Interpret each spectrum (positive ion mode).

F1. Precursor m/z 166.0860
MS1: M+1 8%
# TALL
120.0807 [C8H10N+ (loss of CH2O2)]
# MEDIUM
103.0541 [C8H7+ (loss of CH5NO2)]
Interpretation: [M+H]+ of Phenylalanine (C9H11NO2); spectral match. NC(Cc1ccccc1)C(=O)O. Belongs to Organic acids and derivatives > Carboxylic acids and derivatives. Retention time: 8.0 min. CE 50.

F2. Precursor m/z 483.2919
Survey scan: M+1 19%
# TALL
110.0712 [C5H8N3+]
# MEDIUM
86.0963 [C5H12N+]; 269.1625 [C14H23NO4+•]
# SHORT
83.0603 [C4H7N2+]; 95.0604 [C5H7N2+]; 122.0719 [C6H8N3+]; 156.0770 [C6H10N3O2+]; 178.1338 [C10H16N3+]; 221.1037 [C10H13N4O2+]; 223.1576; 239.1142 [C10H15N4O3+]; 251.1511; 370.2089 [C16H28N5O5+ (loss of C6H11NO)]
Interpretation: C22H39N6O6+; most likely C22H38N6O6 as [M+H]+. No structure assigned. Class: Polypeptides. Confidence 1.00. Retention time: 8.0 min. CE 50.

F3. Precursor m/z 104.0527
# TALL
56.0494 [C3H6N+ (loss of CH4S)]; 58.0651 [C3H8N+ (loss of CH2S)]; 61.0106 [C2H5S+ (loss of C2H5N)]
# SHORT
87.0442
Interpretation: Ion formula C4H10NS+; adduct and structure open. May be an in-source fragment. Confidence 1.00. Retention time: 8.0 min. CE 50.

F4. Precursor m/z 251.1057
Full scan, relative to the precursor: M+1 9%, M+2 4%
# TALL
56.0494 [C3H6N+ (loss of C6H13NO4S)]; 74.0599 [C3H8NO+ (loss of C6H11NO3S)]
# MEDIUM
61.0106 [C2H5S+ (loss of C7H14N2O4)]; 104.0527 [C4H10NS+ (loss of C5H9NO4)]; 110.0711; 133.0317 [C5H9O2S+ (loss of C4H10N2O2)]; 150.0583 [C5H12NO2S+ (loss of C4H7NO2)]
# SHORT
57.0333 [C3H5O+ (loss of C6H14N2O3S)]; 84.0441 [C4H6NO+ (loss of C5H13NO3S)]; 157.0974 [C7H13N2O2+ (loss of C2H6O2S)]; 178.1344; 190.0528 [C7H12NO3S+ (loss of C2H7NO)]
Interpretation: [M+H]+ of C9H18N2O4S. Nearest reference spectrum Thr-Met, CSCCC(NC(=O)C(N)C(C)O)C(=O)O; the fit is partial, so an isomer is as likely. Belongs to Carboxylic acids and derivatives. Retention time: 8.0 min. CE 50.

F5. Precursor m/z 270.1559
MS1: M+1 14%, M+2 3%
# TALL
165.1016 [C9H13N2O+ (loss of C2H7N3O2)]; 210.1236 [C10H16N3O2+ (loss of CH4N2O)]; 211.1075 [C10H15N2O3+ (loss of CH5N3)]; 270.1559 [precursor]
# MEDIUM
68.0495 [C4H6N+]; 70.0649 [C4H8N+]; 86.0600 [C4H8NO+ (loss of C7H12N4O2)]; 98.0600 [C5H8NO+ (loss of C6H12N4O2)]; 110.0715 [C5H8N3+ (loss of C6H12N2O3)]; 120.0807 [C8H10N+ (loss of C3H10N4O3)]; 141.0657 [C6H9N2O2+ (loss of C5H11N3O)]; 164.1186 [C9H14N3+ (loss of C2H6N2O3)]; 183.1125 [C9H15N2O2+ (loss of C2H5N3O)]
# SHORT
236.1043
Interpretation: C11H20N5O3+; most likely C11H19N5O3 as [M+H]+. No structure assigned. Confidence 0.99. Retention time: 8.0 min. CE 50.
Ranked candidates for C11H19N5O3 [M+H]+: N=C(N)NCCCC1NC(=O)C2CC(O)CN2C1=O (in silico) (20%); other (80%)

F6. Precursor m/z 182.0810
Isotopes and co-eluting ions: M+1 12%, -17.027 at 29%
# TALL
91.0542 [C7H7+ (loss of C2H5NO3)]; 119.0491 [C8H7O+ (loss of CH5NO2)]; 123.0436 [C7H7O2+ (loss of C2H5NO)]; 136.0758 [C8H10NO+ (loss of CH2O2)]
# MEDIUM
95.0492 [C6H7O+ (loss of C3H5NO2)]; 109.0757; 147.0435 [C9H7O2+ (loss of H2O + NH3)]; 165.0548 [C9H9O3+ (loss of NH3)]
# SHORT
72.0271
Interpretation: Neutral formula C9H11NO3 ([M+H]+); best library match Tyrosine, SMILES NC(Cc1ccc(O)cc1)C(=O)O. Belongs to Organic acids and derivatives / Carboxylic acids and derivatives. Retention time: 8.0 min. CE 50.

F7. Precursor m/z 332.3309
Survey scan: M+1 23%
# TALL
58.0650 [C3H8N+]; 91.0541 [C7H7+]
# MEDIUM
86.0963 [C5H12N+]; 240.2686 [C16H34N+ (loss of C7H8)]; 332.3303 [precursor]
Interpretation: Ion formula C23H42N+; adduct and structure open. Class: Benzene and substituted derivatives. Confidence 1.00. Retention time: 8.0 min. CE 50.

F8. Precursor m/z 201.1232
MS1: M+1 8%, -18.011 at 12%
# TALL
56.0493 [C3H6N+ (loss of C6H11NO3)]; 72.0807 [C4H10N+ (loss of C5H7NO3)]; 74.0599 [C3H8NO+ (loss of C6H9NO2)]
# MEDIUM
55.0542 [C4H7+ (loss of C5H10N2O3)]; 58.0648 [C3H8N+ (loss of C6H9NO3)]; 84.0443 [C4H6NO+ (loss of C5H11NO2)]; 86.0965 [C5H12N+ (loss of C4H5NO3)]; 98.0974; 101.0711 [C4H9N2O+ (loss of C5H8O2)]; 110.0970 [C7H12N+ (loss of C2H5NO3)]; 128.1072 [C7H14NO+ (loss of C2H3NO2)]; 173.1292 [C8H17N2O2+ (loss of CO)]
Interpretation: Ion formula C9H17N2O3+; adduct and structure open. Confidence 1.00. Retention time: 8.0 min. CE 50.

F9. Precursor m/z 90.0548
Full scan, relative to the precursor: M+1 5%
# TALL
44.0494 [C2H6N+ (loss of CH2O2)]
# MEDIUM
53.9337; 58.0413; 72.0808
Interpretation: Ion formula C3H8NO2+; adduct and structure open. Confidence 1.00. Retention time: 8.0 min. CE 50.
Ranked candidates for C3H7NO2 [M+H]+: Sarcosine, CNCC(=O)O (11%); Alanine, CC(N)C(=O)O (6%); beta-Alanine, NCCC(=O)O (6%); Ethyl carbamate, CCOC(N)=O (3%); other (74%)

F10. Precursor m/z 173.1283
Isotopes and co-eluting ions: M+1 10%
# TALL
55.0542 [C4H7+ (loss of C4H10N2O2)]; 56.0494 [C3H6N+ (loss of C5H11NO2)]; 58.0651 [C3H8N+ (loss of C5H9NO2)]; 70.0650 [C4H8N+ (loss of C4H9NO2)]; 72.0807 [C4H10N+ (loss of C4H7NO2)]; 84.0443 [C4H6NO+ (loss of C4H11NO)]; 86.0964 [C5H12N+ (loss of C3H5NO2)]; 101.0711 [C4H9N2O+ (loss of C4H8O)]; 110.0963 [C7H12N+ (loss of CH5NO2)]; 128.1068 [C7H14NO+ (loss of CH3NO)]
# MEDIUM
60.0443 [C2H6NO+ (loss of C6H11NO)]; 73.0394 [C2H5N2O+ (loss of C6H12O)]; 74.0598 [C3H8NO+ (loss of C5H9NO)]; 108.0807 [C7H10N+ (loss of CH7NO2)]
Interpretation: Ion formula C8H17N2O2+; adduct and structure open. Confidence 0.99. Retention time: 8.0 min. CE 50.

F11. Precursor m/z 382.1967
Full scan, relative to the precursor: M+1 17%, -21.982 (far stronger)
# TALL
72.0808 [C4H10N+]; 86.0964 [C5H12N+]; 110.0712 [C5H8N3+]; 156.0768 [C6H10N3O2+]; 173.1274 [C8H17N2O2+]
# MEDIUM
58.0027; 84.9048; 99.0147
Interpretation: C18H28N3O6+; most likely C18H27N3O6 as [M+H]+. No structure assigned. Confidence 0.96. Retention time: 8.0 min. CE 50.

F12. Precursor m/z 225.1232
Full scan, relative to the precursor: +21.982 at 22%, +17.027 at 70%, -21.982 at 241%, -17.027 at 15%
# TALL
58.0652 [C3H8N+ (loss of C8H9NO3)]; 83.0601 [C4H7N2+ (loss of C7H10O3)]; 84.0445 [C4H6NO+ (loss of C7H11NO2)]; 86.0599 [C4H8NO+ (loss of C7H9NO2)]; 86.0963 [C5H12N+ (loss of C6H5NO3)]; 111.0553 [C5H7N2O+ (loss of C6H10O2)]; 165.0522; 225.1251 [precursor]
Interpretation: Ion formula C11H17N2O3+; adduct and structure open. Confidence 0.99. Retention time: 8.0 min. CE 50.

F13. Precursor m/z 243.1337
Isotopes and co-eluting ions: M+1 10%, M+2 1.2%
# TALL
83.0602 [C4H7N2+ (loss of C7H12O4)]; 151.1229 [C9H15N2+ (loss of C2H4O4)]; 197.1283 [C10H17N2O2+ (loss of CH2O2)]; 243.1338 [precursor]
# MEDIUM
69.0698 [C5H9+ (loss of C6H10N2O4)]; 86.0962 [C5H12N+ (loss of C6H7NO4)]; 95.0603 [C5H7N2+ (loss of C6H12O4)]; 129.0657 [C5H9N2O2+ (loss of C6H10O2)]; 141.0659 [C6H9N2O2+ (loss of C5H10O2)]
# SHORT
84.0443 [C4H6NO+ (loss of C7H13NO3)]; 84.0805 [C5H10N+ (loss of C6H9NO4)]; 109.0759 [C6H9N2+ (loss of C5H10O4)]
Interpretation: Ion formula C11H19N2O4+; adduct and structure open. Class: Carboxylic acids and derivatives. May be an in-source fragment. Confidence 1.00. Retention time: 8.0 min. CE 50.

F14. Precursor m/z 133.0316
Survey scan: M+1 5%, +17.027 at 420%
# TALL
44.9793 [CHS+ (loss of C4H8O2)]; 61.0105 [C2H5S+ (loss of C3H4O2)]; 87.0262 [C4H7S+ (loss of CH2O2)]
# MEDIUM
53.0385 [C4H5+ (loss of CH4O2S)]; 58.9950 [C2H3S+ (loss of C3H6O2)]; 85.0285 [C4H5O2+ (loss of CH4S)]; 87.0995; 133.0315 [precursor]
# SHORT
57.0336 [C3H5O+ (loss of C2H4OS)]; 75.0263 [C3H7S+ (loss of C2H2O2)]; 77.0054 [C2H5OS+ (loss of C3H4O)]; 85.0108 [C4H5S+ (loss of CH4O2)]; 86.0963; 105.0006 [C3H5O2S+ (loss of C2H4)]
Interpretation: Ion formula C5H9O2S+; adduct and structure open. Confidence 1.00. Retention time: 8.0 min. CE 50.

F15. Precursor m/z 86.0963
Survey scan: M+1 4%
# TALL
44.0494 [C2H6N+ (loss of C3H6)]; 86.0963 [precursor]
# MEDIUM
41.0385 [C3H5+ (loss of C2H7N)]; 43.0541 [C3H7+ (loss of C2H5N)]; 69.0698 [C5H9+ (loss of NH3)]
# SHORT
57.0573; 58.0650 [C3H8N+ (loss of C2H4)]; 68.0494
Interpretation: Ion formula C5H12N+; adduct and structure open. May be an in-source fragment. Confidence 1.00. Retention time: 8.0 min. CE 50.

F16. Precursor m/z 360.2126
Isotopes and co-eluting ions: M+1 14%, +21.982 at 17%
# TALL
70.0650 [C4H8N+]; 72.0807 [C4H10N+]; 86.0962 [C5H12N+]
# MEDIUM
55.0542 [C4H7+]; 71.0684; 84.0807 [C5H10N+]; 148.0611 [C5H10NO4+]; 183.1503; 185.1652 [C10H21N2O+ (loss of C6H9NO5)]
# SHORT
69.0702 [C5H9+]; 93.8587; 129.1018 [C6H13N2O+]; 184.1511
Interpretation: C16H30N3O6+; most likely C16H29N3O6 as [M+H]+. No structure assigned. Confidence 0.99. Retention time: 8.0 min. CE 50.

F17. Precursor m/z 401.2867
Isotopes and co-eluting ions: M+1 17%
# TALL
70.0651 [C4H8N+]; 86.0962 [C5H12N+]; 175.1198
# MEDIUM
60.0555; 116.0702 [C5H10NO2+]; 156.1139 [C7H14N3O+]; 158.0928 [C6H12N3O2+]; 271.1780; 288.2038; 401.2872 [precursor]
# SHORT
199.1809 [C11H23N2O+]; 224.0054
Interpretation: [M+H]+ of C18H36N6O4: isoleucylleucylarginine, CCC(C)C(N)C(=O)NC(CC(C)C)C(=O)NC(CCCN=C(N)N)C(=O)O, or an isomer much like it. Class: Polypeptides. Confidence 0.98. Retention time: 8.0 min. CE 50.
Ranked candidates for C18H36N6O4 [M+H]+: leucylleucylarginine, CC(C)CC(N)C(=O)NC(CC(C)C)C(=O)NC(CCCN=C(N)N)C(=O)O (30%); isoleucylleucylarginine, CCC(C)C(N)C(=O)NC(CC(C)C)C(=O)NC(CCCN=C(N)N)C(=O)O (4%); leucylisoleucylarginine, CCC(C)C(NC(=O)C(N)CC(C)C)C(=O)NC(CCCN=C(N)N)C(=O)O (3%); other (63%)

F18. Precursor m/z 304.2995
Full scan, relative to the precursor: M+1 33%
# TALL
91.0541 [C7H7+]
# MEDIUM
58.0651 [C3H8N+]; 212.2378 [C14H30N+ (loss of C7H8)]; 304.2997 [precursor]
# SHORT
84.0807 [C5H10N+]
Interpretation: [M]+ of C21H38N: Benzododecinium, CCCCCCCCCCCC[N+](C)(C)Cc1ccccc1, or an isomer much like it. Confidence 0.97. Retention time: 8.0 min. CE 50.
Ranked candidates for C21H38N [M]+: Benzododecinium, CCCCCCCCCCCC[N+](C)(C)Cc1ccccc1 (97%); other (3%)

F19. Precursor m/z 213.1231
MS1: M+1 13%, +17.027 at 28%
# TALL
70.0650 [C4H8N+ (loss of C6H9NO3)]
# MEDIUM
116.0703 [C5H10NO2+ (loss of C5H7NO)]
# SHORT
84.0442 [C4H6NO+ (loss of C6H11NO2)]; 213.1233 [precursor]
Interpretation: C10H17N2O3+; most likely C10H16N2O3 as [M+H]+. No structure assigned. Class: Carboxylic acids and derivatives. Confidence 0.99. Retention time: 8.0 min. CE 50.
Ranked candidates for C10H16N2O3 [M+H]+: Pro-Pro, O=C(O)C1CCCN1C(=O)C1CCCN1 (36%); other (64%)

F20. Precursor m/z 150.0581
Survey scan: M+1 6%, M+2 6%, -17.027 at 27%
# TALL
56.0494 [C3H6N+ (loss of C2H6O2S)]; 61.0105 [C2H5S+ (loss of C3H7NO2)]; 104.0526 [C4H10NS+ (loss of CH2O2)]
# MEDIUM
87.0266 [C4H7S+ (loss of CH5NO2)]; 133.0319 [C5H9O2S+ (loss of NH3)]
# SHORT
74.0236 [C2H4NO2+ (loss of C3H8S)]; 74.0602 [C3H8NO+ (loss of C2H4OS)]; 76.0809; 102.0551 [C4H8NO2+ (loss of CH4S)]
Interpretation: [M+H]+ of Methionine (C5H11NO2S); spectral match. CSCCC(N)C(=O)O. (Organic acids and derivatives > Carboxylic acids and derivatives). Retention time: 8.0 min. CE 50.

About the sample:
Species: Escherichia coli
Instrument: Thermo Orbitrap Exploris 240
This injection: time: 2 h; treatment: untreated growth control; material: culture supernatant; strain: clinical isolate; sample source: E coli bacteria medium supernatant; timepoint: 2h
Title: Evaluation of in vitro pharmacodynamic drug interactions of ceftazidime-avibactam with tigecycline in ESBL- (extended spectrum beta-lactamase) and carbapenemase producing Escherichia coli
